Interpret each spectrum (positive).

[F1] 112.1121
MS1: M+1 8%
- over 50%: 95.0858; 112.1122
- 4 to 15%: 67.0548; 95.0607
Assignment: Ion formula C7H14N+; adduct and structure open. RT = 22.4 min Energy setting: 35.
Annotated peaks: m/z 67.0548 C5H7+ loss of C2H7N; m/z 95.0858 C7H11+ loss of NH3; m/z 112.1122 precursor

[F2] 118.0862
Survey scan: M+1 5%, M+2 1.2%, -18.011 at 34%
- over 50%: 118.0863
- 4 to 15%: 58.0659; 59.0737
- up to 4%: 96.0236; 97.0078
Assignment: Ion formula C5H12NO2+; adduct and structure open. RT = 22.4 min Energy setting: 35.
Annotated peaks: m/z 58.0659 C3H8N+ loss of C2H4O2; m/z 118.0863 precursor

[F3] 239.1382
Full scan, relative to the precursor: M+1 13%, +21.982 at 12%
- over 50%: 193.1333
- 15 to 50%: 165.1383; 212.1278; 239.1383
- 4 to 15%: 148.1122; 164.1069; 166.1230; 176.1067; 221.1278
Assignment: Ion formula C12H19N2O3+; adduct and structure open. RT = 22.4 min Energy setting: 35.
Annotated peaks: m/z 148.1122 C10H14N+ loss of C2H5NO3; m/z 164.1069 C10H14NO+ loss of C2H5NO2; m/z 165.1383 C10H17N2+ loss of C2H2O3; m/z 166.1230 C10H16NO+ loss of C2H3NO2; m/z 176.1067 C11H14NO+ loss of CH5NO2; m/z 193.1333 C11H17N2O+ loss of CH2O2; m/z 212.1278 C11H18NO3+ loss of HCN; m/z 221.1278 C12H17N2O2+ loss of H2O; m/z 239.1383 precursor
Chance of each structure for C12H18N2O3 [M+H]+: O=C(O)C1C2CNCC(C2)C2CCCC(=O)N21, p=4%; 2-amino-6-(2-formyl-5-methylpyrrol-1-yl)hexanoic acid, Cc1ccc(C=O)n1CCCCC(N)C(=O)O (in silico), p=4%; O=C(O)C1CC2(CN1)CC1(CCCC1)NC2=O, p=3%; not listed, p=89%

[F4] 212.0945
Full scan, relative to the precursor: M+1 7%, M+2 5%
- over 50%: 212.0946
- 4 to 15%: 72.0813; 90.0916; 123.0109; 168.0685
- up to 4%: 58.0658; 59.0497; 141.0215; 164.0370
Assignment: Ion formula C7H18NO4S+; adduct and structure open. Likely class: Organic sulfonic acids and derivatives. RT = 22.3 min Energy setting: 35.
Annotated peaks: m/z 58.0658 C3H8N+ loss of C4H10O4S; m/z 59.0497 C3H7O+ loss of C4H11NO3S; m/z 72.0813 C4H10N+ loss of C3H8O4S; m/z 90.0916 C4H12NO+ loss of C3H6O3S; m/z 123.0109 C3H7O3S+ loss of C4H11NO; m/z 141.0215 C3H9O4S+ loss of C4H9N; m/z 164.0370 C5H10NO3S+ loss of C2H8O; m/z 168.0685 C5H14NO3S+ loss of C2H4O; m/z 212.0946 precursor

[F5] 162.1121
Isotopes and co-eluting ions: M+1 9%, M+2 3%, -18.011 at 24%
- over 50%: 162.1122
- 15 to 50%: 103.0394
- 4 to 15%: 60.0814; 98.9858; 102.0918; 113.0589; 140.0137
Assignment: Ion formula C7H16NO3+; adduct and structure open. RT = 22.4 min Energy setting: 35.
Annotated peaks: m/z 60.0814 C3H10N+ loss of C4H6O3; m/z 102.0918 C5H12NO+ loss of C2H4O2; m/z 103.0394 C4H7O3+ loss of C3H9N; m/z 113.0589 C6H9O2+ loss of CH7NO; m/z 162.1122 precursor

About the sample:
Organism: Mus musculus
Mass spectrometer: Thermo Q Exactive Orbitrap
Run details: material: placenta; genotype: Akita (diabetic dam); method: HILIC, polarity switching, 13C-glucose tracing; chromatography: HILIC; SeQuant ZIC-HILIC (150 x 2.1mm,5um)
Dataset: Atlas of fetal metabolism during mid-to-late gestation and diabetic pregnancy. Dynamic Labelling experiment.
